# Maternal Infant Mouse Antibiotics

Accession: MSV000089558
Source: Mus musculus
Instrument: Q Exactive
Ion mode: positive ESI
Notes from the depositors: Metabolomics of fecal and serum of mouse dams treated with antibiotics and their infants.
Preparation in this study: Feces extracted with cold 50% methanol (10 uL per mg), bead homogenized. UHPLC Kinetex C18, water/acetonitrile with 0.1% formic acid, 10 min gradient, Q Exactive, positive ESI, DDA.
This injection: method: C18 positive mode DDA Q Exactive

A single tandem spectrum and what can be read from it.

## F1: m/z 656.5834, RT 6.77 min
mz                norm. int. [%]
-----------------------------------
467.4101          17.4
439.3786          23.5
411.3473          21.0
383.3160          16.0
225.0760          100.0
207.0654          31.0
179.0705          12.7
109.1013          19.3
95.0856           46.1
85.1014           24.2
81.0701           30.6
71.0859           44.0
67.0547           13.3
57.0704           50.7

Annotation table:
F1 (656.5834): triacylglycerol; TG 36:0; C39H74O6; [M+NH4]+. Sum composition; the individual chains are not resolved.
Peak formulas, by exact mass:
467.4101: C29H55O4+
439.3786: C27H51O4+
411.3473: C25H47O4+
383.3160: C23H43O4+
179.0705: C10H11O3+
109.1013: C8H13+
95.0856: C7H11+
85.1014: C6H13+
81.0701: C6H9+
71.0859: C5H11+
67.0547: C5H7+
57.0704: C4H9+
